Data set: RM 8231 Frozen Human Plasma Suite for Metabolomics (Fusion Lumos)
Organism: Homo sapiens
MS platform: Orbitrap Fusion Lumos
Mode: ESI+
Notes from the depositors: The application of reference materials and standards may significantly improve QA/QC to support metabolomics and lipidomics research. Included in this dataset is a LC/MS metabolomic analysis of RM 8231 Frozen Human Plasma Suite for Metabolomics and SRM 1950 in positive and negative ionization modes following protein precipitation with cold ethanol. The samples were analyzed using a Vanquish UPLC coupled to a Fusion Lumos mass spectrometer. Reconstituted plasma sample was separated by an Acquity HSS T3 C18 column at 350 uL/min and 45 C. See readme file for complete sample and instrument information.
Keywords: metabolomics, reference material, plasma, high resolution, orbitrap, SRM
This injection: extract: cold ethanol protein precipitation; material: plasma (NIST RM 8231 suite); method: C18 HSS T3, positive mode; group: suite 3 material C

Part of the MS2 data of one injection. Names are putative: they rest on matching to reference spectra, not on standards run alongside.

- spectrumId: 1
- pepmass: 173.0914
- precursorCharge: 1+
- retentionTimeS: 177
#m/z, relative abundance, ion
173.0916, 203, C7H13N2O3+ precursor
145.0602, 91, C5H9N2O3+ loss of C2H4
144.9966, 90, 
131.0847, 48, 
130.9811, 72, 
127.0858, 230, C6H11N2O+ loss of CH2O2
102.0542, 60, C4H8NO2+ loss of C3H5NO
99.0546, 1000, C4H7N2O+ loss of C3H6O2
84.0438, 374, C4H6NO+ loss of C3H7NO2
74.0594, 828, C3H8NO+ loss of C4H5NO2
71.0598, 261, C3H7N2+
58.0283, 44, C2H4NO+
56.9644, 62, 
56.0491, 449, C3H6N+
Composition C7H13N2O3+; not identified further. Confidence 0.99.

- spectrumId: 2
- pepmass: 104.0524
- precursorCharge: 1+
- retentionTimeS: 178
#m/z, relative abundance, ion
85.9624, 46, 
61.0102, 744, C2H5S+ loss of C2H5N
60.0803, 52, C3H10N+ loss of CS
58.0647, 1000, C3H8N+ loss of CH2S
56.9644, 89, 
56.0491, 232, C3H6N+ loss of CH4S
Composition C4H10NS+; not identified further. May be an in-source fragment. Confidence 1.00.

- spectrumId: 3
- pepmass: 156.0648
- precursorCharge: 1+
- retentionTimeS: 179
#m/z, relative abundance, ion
156.0646, 1000, C7H10NO3+ precursor
141.0693, 98, 
138.0540, 95, C7H8NO2+ loss of H2O
128.0697, 294, C6H10NO2+ loss of CO
110.0956, 137, 
110.0704, 361, 
110.0593, 244, C6H8NO+ loss of CH2O2
100.0750, 96, C5H10NO+ loss of C2O2
100.0387, 95, C4H6NO2+ loss of C3H4O
96.0436, 117, C5H6NO+ loss of C2H4O2
84.0801, 131, C5H10N+ loss of C2O3
82.0644, 286, C5H8N+ loss of C2H2O3
70.0645, 177, C4H8N+ loss of C3H2O3
70.0282, 397, C3H4NO+ loss of C4H6O2
57.0330, 208, C3H5O+ loss of C4H5NO2
56.9644, 137, 
56.0491, 96, C3H6N+
55.0538, 135, C4H7+
Composition C7H10NO3+; not identified further. Confidence 0.94.
Possible structures for C7H9NO3 [M+H]+ (probability): allomethadione, C=CCN1C(=O)OC(C)C1=O, p=0.10; none of these, p=0.90

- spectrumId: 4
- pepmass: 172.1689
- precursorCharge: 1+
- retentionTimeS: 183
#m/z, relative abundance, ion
172.1689, 1000, C10H22NO+ precursor
126.0904, 69, 
123.1161, 59, C9H15+ loss of CH7NO
116.1064, 88, C6H14NO+ loss of C4H8
85.0641, 139, C5H9O+ loss of C5H13N
84.0802, 43, 
81.0693, 61, C6H9+ loss of C4H13NO
72.0802, 969, C4H10N+
57.0695, 137, C4H9+
1,2,2,6,6-Pentamethylpiperidin-4-ol, C10H21NO, [M+H]+, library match (level 2). SMILES CC1(C)CC(O)CC(C)(C)N1C

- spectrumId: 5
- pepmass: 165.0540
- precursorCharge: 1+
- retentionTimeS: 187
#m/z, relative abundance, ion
149.0224, 254, C8H5O3+ loss of CH4
142.0604, 131, 
125.0483, 569, 
124.0493, 725, 
123.0432, 263, C7H7O2+ loss of C2H2O
121.0541, 320, 
119.0483, 347, C8H7O+ loss of CH2O2
105.0439, 149, 
97.0537, 328, 
96.0519, 303, 
95.0484, 1000, C6H7O+ loss of C3H2O2
93.0691, 100, C7H9+ loss of C2O3
93.0602, 133, 
91.0535, 346, C7H7+ loss of C2H2O3
84.9590, 263, 
79.0536, 538, C6H7+ loss of C3H2O3
77.0380, 124, C6H5+ loss of C3H4O3
65.0380, 121, C5H5+
Composition C9H9O3+; not identified further. Confidence 1.00.
